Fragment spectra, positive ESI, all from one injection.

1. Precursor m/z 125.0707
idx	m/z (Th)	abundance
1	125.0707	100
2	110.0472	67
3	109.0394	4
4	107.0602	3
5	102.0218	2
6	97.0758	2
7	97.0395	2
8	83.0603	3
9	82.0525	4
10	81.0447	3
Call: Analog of 2-Ethyl-3-methylpyrazine, 9CI (CCc1nccnc1C); mass difference +1.9793, +O -CH2. (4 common, 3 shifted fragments) Formula C6H8N2O, [M+H]+. Treat the relationship as a lead only. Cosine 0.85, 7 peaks. It comes off at 0.3 min.
Peak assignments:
- m/z 81.0447 C4H5N2+
- m/z 97.0395 C4H5N2O+
- m/z 107.0602 C6H7N2+
- m/z 109.0394 C5H5N2O+
- m/z 110.0472 C5H6N2O+•
- m/z 125.0707 precursor

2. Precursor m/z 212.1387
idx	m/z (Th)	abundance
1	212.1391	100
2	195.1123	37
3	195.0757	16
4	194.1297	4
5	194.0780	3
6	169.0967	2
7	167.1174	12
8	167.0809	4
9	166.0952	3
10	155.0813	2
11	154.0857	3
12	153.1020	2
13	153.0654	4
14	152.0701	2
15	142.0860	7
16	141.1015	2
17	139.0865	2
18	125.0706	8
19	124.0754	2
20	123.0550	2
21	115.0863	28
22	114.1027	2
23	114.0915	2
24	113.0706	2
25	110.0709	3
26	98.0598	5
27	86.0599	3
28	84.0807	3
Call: Ion formula C10H18N3O2+; adduct and structure open. It comes off at 0.4 min.
Peak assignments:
- m/z 84.0807 C5H10N+
- m/z 86.0599 C4H8NO+
- m/z 98.0598 C5H8NO+
- m/z 110.0709 C5H8N3+
- m/z 113.0706 C5H9N2O+
- m/z 114.0915 C6H12NO+
- m/z 114.1027 C5H12N3+
- m/z 115.0863 C5H11N2O+
- m/z 123.0550 C6H7N2O+
- m/z 124.0754 C7H10NO+
- m/z 125.0706 C6H9N2O+
- m/z 139.0865 C7H11N2O+
- m/z 141.1015 C7H13N2O+
- m/z 142.0860 C7H12NO2+
- m/z 152.0701 C8H10NO2+
- m/z 153.0654 C7H9N2O2+
- m/z 153.1020 C8H13N2O+
- m/z 154.0857 C8H12NO2+
- m/z 155.0813 C7H11N2O2+
- m/z 167.0809 C8H11N2O2+
- m/z 167.1174 C9H15N2O+
- m/z 169.0967 C8H13N2O2+
- m/z 195.1123 C10H15N2O2+
- m/z 212.1391 precursor

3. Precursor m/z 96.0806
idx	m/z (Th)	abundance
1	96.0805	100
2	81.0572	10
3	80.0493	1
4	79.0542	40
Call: Ion formula C6H10N+; adduct and structure open. It comes off at 1.0 min.
Peak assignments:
- m/z 79.0542 C6H7+
- m/z 96.0805 precursor

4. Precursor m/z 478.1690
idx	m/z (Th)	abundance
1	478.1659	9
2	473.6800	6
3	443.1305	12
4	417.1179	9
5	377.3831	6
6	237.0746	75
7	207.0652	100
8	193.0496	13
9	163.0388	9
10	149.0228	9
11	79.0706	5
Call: Ion formula C23H28NO10+; adduct and structure open. Likely class: Carboxylic acids and derivatives. It comes off at 4.0 min.
Peak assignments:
- m/z 149.0228 C8H5O3+
- m/z 163.0388 C9H7O3+
- m/z 193.0496 C10H9O4+
- m/z 207.0652 C11H11O4+
- m/z 237.0746 C12H13O5+
- m/z 417.1179 C21H21O9+
- m/z 478.1659 precursor

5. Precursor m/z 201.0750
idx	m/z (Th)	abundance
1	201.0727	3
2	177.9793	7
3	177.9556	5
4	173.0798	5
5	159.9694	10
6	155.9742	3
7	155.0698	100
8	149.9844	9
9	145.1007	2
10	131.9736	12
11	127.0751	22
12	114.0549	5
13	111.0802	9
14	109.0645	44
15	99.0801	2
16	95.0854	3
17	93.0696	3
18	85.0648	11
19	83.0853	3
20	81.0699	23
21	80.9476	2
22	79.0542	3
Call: Ion formula C9H13O5+; adduct and structure open. It comes off at 4.1 min.
Peak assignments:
- m/z 81.0699 C6H9+
- m/z 85.0648 C5H9O+
- m/z 109.0645 C7H9O+
- m/z 111.0802 C7H11O+
- m/z 127.0751 C7H11O2+
- m/z 155.0698 C8H11O3+
- m/z 173.0798 C8H13O4+

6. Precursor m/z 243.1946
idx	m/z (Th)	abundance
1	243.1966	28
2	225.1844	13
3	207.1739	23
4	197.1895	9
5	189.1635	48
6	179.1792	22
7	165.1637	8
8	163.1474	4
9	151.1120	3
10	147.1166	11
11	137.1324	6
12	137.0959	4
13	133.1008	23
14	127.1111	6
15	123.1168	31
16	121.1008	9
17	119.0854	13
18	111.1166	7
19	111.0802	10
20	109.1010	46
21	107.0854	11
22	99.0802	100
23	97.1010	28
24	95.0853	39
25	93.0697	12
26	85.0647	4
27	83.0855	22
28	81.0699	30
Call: Level 3: related to the [M+H-H2O]+ ion of Brassylic acid, O=C(O)CCCCCCCCCCCC(=O)O, with +CH4 (+16.0313 Da). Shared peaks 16, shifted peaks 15. That gives C14H27O3+. The formula is firmer than the structure. It comes off at 4.6 min.
Peak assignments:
- m/z 81.0699 C6H9+
- m/z 83.0855 C6H11+
- m/z 85.0647 C5H9O+
- m/z 93.0697 C7H9+
- m/z 95.0853 C7H11+
- m/z 97.1010 C7H13+
- m/z 99.0802 C6H11O+
- m/z 107.0854 C8H11+
- m/z 109.1010 C8H13+
- m/z 111.0802 C7H11O+
- m/z 111.1166 C8H15+
- m/z 119.0854 C9H11+
- m/z 121.1008 C9H13+
- m/z 123.1168 C9H15+
- m/z 127.1111 C8H15O+
- m/z 133.1008 C10H13+
- m/z 137.1324 C10H17+
- m/z 147.1166 C11H15+
- m/z 163.1474 C12H19+
- m/z 165.1637 C12H21+
- m/z 179.1792 C13H23+
- m/z 189.1635 C14H21+
- m/z 197.1895 C13H25O+
- m/z 207.1739 C14H23O+
- m/z 225.1844 C14H25O2+
- m/z 243.1966 precursor

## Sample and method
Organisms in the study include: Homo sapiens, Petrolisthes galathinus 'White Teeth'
Acquired on: Q Exactive
Preparation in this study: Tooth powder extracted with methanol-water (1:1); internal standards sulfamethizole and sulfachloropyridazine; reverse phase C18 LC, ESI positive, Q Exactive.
Extract: methanol-water (1:1)
Method: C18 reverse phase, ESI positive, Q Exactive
Dataset: phase2 1000 teeth
Tags: Teeth, Stains
Repository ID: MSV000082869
